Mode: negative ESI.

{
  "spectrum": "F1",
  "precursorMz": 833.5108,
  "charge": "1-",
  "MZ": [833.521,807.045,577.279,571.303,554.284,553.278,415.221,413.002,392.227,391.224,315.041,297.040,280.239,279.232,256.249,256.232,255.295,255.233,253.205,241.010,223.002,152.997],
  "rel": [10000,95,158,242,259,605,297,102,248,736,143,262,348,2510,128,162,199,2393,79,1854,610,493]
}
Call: Ion C43H78O13P-, likely [M-H]- of C43H79O13P; structure open. Class: Glycerophospholipids. (p = 0.95). RT = 3.7 min Collision energy 20.
Assigned peaks: 833.521 = C43H78O13P- (precursor); 577.279 = C27H46O11P-; 571.303 = C29H48O9P-; 553.278 = C25H46O11P-; 315.041 = C16H12O5P-; 279.232 = C18H31O2-; 255.233 = C16H31O2-; 241.010 = C6H10O8P-; 152.997 = C3H6O5P-

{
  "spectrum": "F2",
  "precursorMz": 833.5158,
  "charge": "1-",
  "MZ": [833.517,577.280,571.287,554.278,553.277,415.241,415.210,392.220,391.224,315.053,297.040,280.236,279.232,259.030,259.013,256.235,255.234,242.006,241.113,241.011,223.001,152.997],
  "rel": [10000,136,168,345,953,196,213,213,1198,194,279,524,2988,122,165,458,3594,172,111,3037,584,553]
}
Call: Level 3: PI 16:0_18:2 | C43H79O13P | [M-H]-. RT = 3.7 min Collision energy 20.
Assigned peaks: 833.517 = C43H78O13P- (precursor); 571.287 = C25H48O12P-; 553.277 = C25H46O11P-; 315.053 = C16H11O7-; 279.232 = C18H31O2-; 255.234 = C16H31O2-; 241.011 = C6H10O8P-; 223.001 = C6H8O7P-

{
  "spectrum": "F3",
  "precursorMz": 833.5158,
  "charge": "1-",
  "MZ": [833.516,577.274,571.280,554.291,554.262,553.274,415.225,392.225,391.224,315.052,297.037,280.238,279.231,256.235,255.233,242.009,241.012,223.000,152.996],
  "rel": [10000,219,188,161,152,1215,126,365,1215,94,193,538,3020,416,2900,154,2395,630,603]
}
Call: phosphatidylinositol; PI 16:0_18:2; C43H79O13P; [M-H]-. RT = 3.7 min Collision energy 20.
Assigned peaks: 833.516 = C43H78O13P- (precursor); 577.274 = C27H46O11P-; 553.274 = C25H46O11P-; 391.224 = C19H36O6P-; 297.037 = C9H14O9P-; 279.231 = C18H31O2-; 255.233 = C16H31O2-; 223.000 = C6H8O7P-; 152.996 = C3H6O5P-

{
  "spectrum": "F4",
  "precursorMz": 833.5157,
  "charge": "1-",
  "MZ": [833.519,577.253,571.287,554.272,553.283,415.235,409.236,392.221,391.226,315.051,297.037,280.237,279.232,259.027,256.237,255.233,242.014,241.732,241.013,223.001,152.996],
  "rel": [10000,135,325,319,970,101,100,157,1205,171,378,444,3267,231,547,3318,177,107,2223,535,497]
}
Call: Head-group and chain ions give phosphatidylinositol: PI 16:0_18:2, C43H79O13P, [M-H]-. RT = 3.7 min Collision energy 20.
Assigned peaks: 833.519 = C43H78O13P- (precursor); 571.287 = C25H48O12P-; 315.051 = C16H11O7-; 279.232 = C18H31O2-; 259.027 = C13H7O6-; 255.233 = C16H31O2-; 223.001 = C6H8O7P-; 152.996 = C3H6O5P-

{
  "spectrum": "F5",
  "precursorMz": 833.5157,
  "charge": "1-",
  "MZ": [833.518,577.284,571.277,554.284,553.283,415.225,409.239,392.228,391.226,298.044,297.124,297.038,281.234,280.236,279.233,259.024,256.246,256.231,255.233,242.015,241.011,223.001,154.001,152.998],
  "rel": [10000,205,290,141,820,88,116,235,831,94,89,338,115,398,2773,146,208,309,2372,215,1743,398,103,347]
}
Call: Fragments are those of a phosphatidylinositol. Mass fits PI 16:0_18:2, C43H79O13P, as [M-H]-. RT = 3.7 min Collision energy 20.
Assigned peaks: 833.518 = C43H78O13P- (precursor); 409.239 = C26H33O4-; 279.233 = C18H31O2-; 255.233 = C16H31O2-; 241.011 = C6H10O8P-; 223.001 = C6H8O7P-

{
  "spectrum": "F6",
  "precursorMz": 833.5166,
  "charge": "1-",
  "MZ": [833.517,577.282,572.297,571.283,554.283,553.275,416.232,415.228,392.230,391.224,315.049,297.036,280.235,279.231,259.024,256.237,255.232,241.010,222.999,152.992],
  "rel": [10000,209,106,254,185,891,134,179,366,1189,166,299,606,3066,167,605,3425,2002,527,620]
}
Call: Lipid: PI 16:0_18:2 (C43H79O13P, [M-H]-). RT = 3.7 min Collision energy 20.
Assigned peaks: 833.517 = C43H78O13P- (precursor); 553.275 = C25H46O11P-; 279.231 = C18H31O2-; 255.232 = C16H31O2-; 241.010 = C6H10O8P-

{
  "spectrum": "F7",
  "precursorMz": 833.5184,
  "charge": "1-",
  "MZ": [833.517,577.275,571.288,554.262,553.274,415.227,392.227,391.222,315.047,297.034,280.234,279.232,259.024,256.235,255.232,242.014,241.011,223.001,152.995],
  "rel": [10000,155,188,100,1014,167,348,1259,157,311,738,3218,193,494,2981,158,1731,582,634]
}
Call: Level 3: PI 16:0_18:2 | C43H79O13P | [M-H]-. RT = 3.7 min Collision energy 20.
Assigned peaks: 833.517 = C43H78O13P- (precursor); 577.275 = C27H46O11P-; 571.288 = C25H48O12P-; 553.274 = C25H46O11P-; 279.232 = C18H31O2-; 255.232 = C16H31O2-; 241.011 = C6H10O8P-; 152.995 = C3H6O5P-

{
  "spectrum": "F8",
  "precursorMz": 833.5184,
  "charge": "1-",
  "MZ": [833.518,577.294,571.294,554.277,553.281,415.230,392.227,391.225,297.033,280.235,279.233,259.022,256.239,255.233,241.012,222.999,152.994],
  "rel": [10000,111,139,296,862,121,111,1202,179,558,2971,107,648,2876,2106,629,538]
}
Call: PI 16:0_18:2, C43H79O13P, [M-H]-; phosphatidylinositol by its class-specific fragments. RT = 3.7 min Collision energy 20.
Assigned peaks: 833.518 = C43H78O13P- (precursor); 553.281 = C25H46O11P-; 279.233 = C18H31O2-; 255.233 = C16H31O2-; 222.999 = C6H8O7P-

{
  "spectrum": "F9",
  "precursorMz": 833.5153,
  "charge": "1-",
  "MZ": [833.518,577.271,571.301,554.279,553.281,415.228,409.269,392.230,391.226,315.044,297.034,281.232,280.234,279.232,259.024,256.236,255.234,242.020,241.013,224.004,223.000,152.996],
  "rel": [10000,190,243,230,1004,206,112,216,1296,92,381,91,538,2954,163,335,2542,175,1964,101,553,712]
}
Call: PI 16:0_18:2, C43H79O13P, [M-H]-; phosphatidylinositol by its class-specific fragments. RT = 3.7 min Collision energy 20.
Assigned peaks: 833.518 = C43H78O13P- (precursor); 571.301 = C29H48O9P-; 279.232 = C18H31O2-; 255.234 = C16H31O2-; 223.000 = C6H8O7P-; 152.996 = C3H6O5P-

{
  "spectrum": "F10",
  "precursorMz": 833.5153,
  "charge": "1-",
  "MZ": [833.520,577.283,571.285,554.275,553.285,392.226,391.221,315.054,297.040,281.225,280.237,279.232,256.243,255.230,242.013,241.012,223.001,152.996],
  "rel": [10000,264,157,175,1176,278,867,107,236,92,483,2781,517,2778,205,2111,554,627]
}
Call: Fragments are those of a phosphatidylinositol. Mass fits PI 16:0_18:2, C43H79O13P, as [M-H]-. RT = 3.7 min Collision energy 20.
Assigned peaks: 833.520 = C43H78O13P- (precursor); 571.285 = C25H48O12P-; 279.232 = C18H31O2-; 255.230 = C16H31O2-; 241.012 = C6H10O8P-; 223.001 = C6H8O7P-; 152.996 = C3H6O5P-

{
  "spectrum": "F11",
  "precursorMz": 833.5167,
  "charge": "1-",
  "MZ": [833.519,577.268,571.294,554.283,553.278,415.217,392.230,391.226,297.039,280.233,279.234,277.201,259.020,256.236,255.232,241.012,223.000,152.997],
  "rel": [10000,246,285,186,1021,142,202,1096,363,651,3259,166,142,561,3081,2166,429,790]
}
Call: Head-group and chain ions give phosphatidylinositol: PI 16:0_18:2, C43H79O13P, [M-H]-. RT = 3.7 min Collision energy 20.
Assigned peaks: 833.519 = C43H78O13P- (precursor); 571.294 = C25H48O12P-; 553.278 = C25H46O11P-; 279.234 = C18H31O2-; 277.201 = C14H29O5-; 255.232 = C16H31O2-; 241.012 = C6H10O8P-; 223.000 = C6H8O7P-; 152.997 = C3H6O5P-

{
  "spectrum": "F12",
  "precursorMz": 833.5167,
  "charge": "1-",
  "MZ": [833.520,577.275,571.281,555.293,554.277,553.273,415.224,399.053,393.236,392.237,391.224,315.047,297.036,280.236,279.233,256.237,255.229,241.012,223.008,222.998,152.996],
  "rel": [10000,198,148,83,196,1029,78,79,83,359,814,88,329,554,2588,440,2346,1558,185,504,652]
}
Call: The ion is C43H78O13P-. Class: Glycerophospholipids. (p = 1.00). RT = 3.7 min Collision energy 20.
Assigned peaks: 833.520 = C43H78O13P- (precursor); 577.275 = C27H46O11P-; 553.273 = C25H46O11P-; 391.224 = C19H36O6P-; 279.233 = C18H31O2-; 241.012 = C6H10O8P-; 223.008 = C6H7O9-; 152.996 = C3H6O5P-

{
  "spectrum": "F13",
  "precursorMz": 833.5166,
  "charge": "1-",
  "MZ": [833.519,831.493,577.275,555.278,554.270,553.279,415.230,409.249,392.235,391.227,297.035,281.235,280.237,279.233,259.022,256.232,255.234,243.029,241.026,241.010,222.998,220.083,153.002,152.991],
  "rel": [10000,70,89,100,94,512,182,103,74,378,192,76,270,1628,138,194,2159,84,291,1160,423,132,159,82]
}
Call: Head-group and chain ions give phosphatidylinositol: PI 16:0_18:2, C43H79O13P, [M-H]-. RT = 3.8 min Collision energy 20.
Assigned peaks: 833.519 = C43H78O13P- (precursor); 577.275 = C27H46O11P-; 553.279 = C25H46O11P-; 409.249 = C23H38O4P-; 279.233 = C18H31O2-; 259.022 = C6H12O9P-; 255.234 = C16H31O2-; 241.026 = C10H10O5P-; 241.010 = C6H10O8P-

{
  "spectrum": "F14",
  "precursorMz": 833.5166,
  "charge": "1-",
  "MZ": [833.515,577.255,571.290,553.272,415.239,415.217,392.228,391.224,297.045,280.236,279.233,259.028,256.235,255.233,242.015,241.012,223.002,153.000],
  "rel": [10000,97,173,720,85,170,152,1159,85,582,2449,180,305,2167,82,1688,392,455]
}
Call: Fragments are those of a phosphatidylinositol. Mass fits PI 16:0_18:2, C43H79O13P, as [M-H]-. RT = 3.8 min Collision energy 20.
Assigned peaks: 833.515 = C43H78O13P- (precursor); 571.290 = C25H48O12P-; 391.224 = C19H36O6P-; 279.233 = C18H31O2-; 255.233 = C16H31O2-

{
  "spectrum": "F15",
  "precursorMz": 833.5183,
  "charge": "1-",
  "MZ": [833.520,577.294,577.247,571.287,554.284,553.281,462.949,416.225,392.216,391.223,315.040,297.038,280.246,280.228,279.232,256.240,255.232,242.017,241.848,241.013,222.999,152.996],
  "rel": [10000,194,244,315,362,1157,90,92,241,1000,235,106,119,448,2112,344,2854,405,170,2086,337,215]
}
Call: Lipid: PI 16:0_18:2 (C43H79O13P, [M-H]-). RT = 3.8 min Collision energy 20.
Assigned peaks: 833.520 = C43H78O13P- (precursor); 577.294 = C24H50O13P-; 571.287 = C25H48O12P-; 391.223 = C19H36O6P-; 315.040 = C16H12O5P-; 279.232 = C18H31O2-; 255.232 = C16H31O2-; 152.996 = C3H6O5P-

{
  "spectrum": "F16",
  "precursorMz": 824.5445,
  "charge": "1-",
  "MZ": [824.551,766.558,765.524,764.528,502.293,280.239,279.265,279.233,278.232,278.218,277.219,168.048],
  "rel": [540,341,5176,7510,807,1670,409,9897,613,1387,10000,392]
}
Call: PC 18:2_18:3, C44H78NO8P, [M+HCOO]-; phosphatidylcholine by its class-specific fragments. RT = 3.8 min Collision energy 20.
Assigned peaks: 824.551 = C45H79NO10P- (precursor); 502.293 = C25H45NO7P-; 279.233 = C18H31O2-; 278.232 = C14H32NO4-; 277.219 = C18H29O2-

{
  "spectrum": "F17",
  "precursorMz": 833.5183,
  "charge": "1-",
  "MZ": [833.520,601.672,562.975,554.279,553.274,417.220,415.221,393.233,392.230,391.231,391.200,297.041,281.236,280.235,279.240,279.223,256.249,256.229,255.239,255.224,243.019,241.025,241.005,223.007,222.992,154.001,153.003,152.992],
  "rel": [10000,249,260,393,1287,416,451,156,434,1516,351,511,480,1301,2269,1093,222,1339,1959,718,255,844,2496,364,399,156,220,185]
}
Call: Ion C43H78O13P-, likely [M-H]- of C43H79O13P; structure open. Class: Glycerophospholipids. (p = 0.98). RT = 3.8 min Collision energy 20.
Assigned peaks: 833.520 = C43H78O13P- (precursor); 553.274 = C25H46O11P-; 297.041 = C16H9O6-; 241.025 = C10H10O5P-; 153.003 = C3H5O7-

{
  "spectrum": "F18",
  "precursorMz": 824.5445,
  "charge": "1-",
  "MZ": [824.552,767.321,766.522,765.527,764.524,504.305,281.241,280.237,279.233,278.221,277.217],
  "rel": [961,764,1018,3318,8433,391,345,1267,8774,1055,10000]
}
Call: Lipid: PC 18:2_18:3 (C44H78NO8P, [M+HCOO]-). Chain lengths come from the fragments; sn-positions and double-bond positions are open. RT = 3.8 min Collision energy 20.
Assigned peaks: 824.552 = C45H79NO10P- (precursor); 764.524 = C43H75NO8P- loss of C2H4O2; 279.233 = C18H31O2-; 277.217 = C18H29O2-

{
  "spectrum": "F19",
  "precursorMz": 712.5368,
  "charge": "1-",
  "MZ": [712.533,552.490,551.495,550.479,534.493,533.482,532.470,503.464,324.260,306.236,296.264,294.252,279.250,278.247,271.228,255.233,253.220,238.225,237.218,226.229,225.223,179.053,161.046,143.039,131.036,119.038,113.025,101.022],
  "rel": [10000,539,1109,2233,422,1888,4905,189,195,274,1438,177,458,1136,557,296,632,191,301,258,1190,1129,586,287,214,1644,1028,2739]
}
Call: Ion C40H74NO9-, likely [M-H]- of C40H75NO9; structure open. Class: Sphingolipids. (p = 0.98). RT = 3.8 min Collision energy 20.
Assigned peaks: 712.533 = C40H74NO9- (precursor); 550.479 = C34H64NO4-; 534.493 = C34H64NO3-; 278.247 = C18H32NO-; 271.228 = C16H31O3-; 255.233 = C16H31O2-; 225.223 = C15H29O-; 161.046 = C6H9O5-; 113.025 = C5H5O3-

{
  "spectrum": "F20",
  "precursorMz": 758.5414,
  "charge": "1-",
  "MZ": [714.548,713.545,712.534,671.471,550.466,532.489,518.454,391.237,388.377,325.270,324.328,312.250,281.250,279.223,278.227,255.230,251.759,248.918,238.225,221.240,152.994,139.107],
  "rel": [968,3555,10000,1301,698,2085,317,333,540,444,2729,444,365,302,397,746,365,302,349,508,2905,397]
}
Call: The ion is C41H76NO11-. Class: Sphingolipids. (p = 0.99). RT = 3.8 min Collision energy 20.
Assigned peaks: 712.534 = C40H74NO9- loss of CH2O2; 671.471 = C37H67O10- loss of C4H9NO; 550.466 = C30H64NO7-; 532.489 = C38H62N-; 388.377 = C23H50NO3-; 324.328 = C21H42NO-

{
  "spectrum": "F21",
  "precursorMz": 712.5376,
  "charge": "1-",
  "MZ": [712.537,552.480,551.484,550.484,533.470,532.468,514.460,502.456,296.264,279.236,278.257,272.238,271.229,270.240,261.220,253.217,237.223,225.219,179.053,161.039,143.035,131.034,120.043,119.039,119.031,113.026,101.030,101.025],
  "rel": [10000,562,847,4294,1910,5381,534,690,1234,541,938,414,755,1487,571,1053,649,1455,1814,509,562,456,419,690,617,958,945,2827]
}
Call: Ion C40H74NO9-, likely [M-H]- of C40H75NO9; structure open. (p = 0.95). RT = 3.8 min Collision energy 20.
Assigned peaks: 712.537 = C40H74NO9- (precursor); 552.480 = C37H62NO2-; 550.484 = C34H64NO4-; 272.238 = C19H30N-; 271.229 = C16H31O3-; 253.217 = C16H29O2-; 237.223 = C16H29O-; 143.035 = C6H7O4-; 131.034 = C5H7O4-; 101.025 = C4H5O3-

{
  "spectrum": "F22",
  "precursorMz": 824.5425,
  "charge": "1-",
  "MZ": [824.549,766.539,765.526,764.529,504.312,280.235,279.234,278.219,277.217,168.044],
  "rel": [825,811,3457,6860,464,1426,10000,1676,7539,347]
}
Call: Lipid: PC 18:2_18:3 (C44H78NO8P, [M+HCOO]-). RT = 3.8 min Collision energy 20.
Assigned peaks: 824.549 = C45H79NO10P- (precursor); 766.539 = C43H77NO8P- loss of C2H2O2; 504.312 = C25H47NO7P-; 279.234 = C18H31O2-; 277.217 = C18H29O2-

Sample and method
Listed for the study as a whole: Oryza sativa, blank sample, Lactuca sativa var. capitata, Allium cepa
Acquired on: Waters Xevo G2 Q-Tof
Sample metadata: tissue: fruit; organism: Fragaria x ananassa
Project: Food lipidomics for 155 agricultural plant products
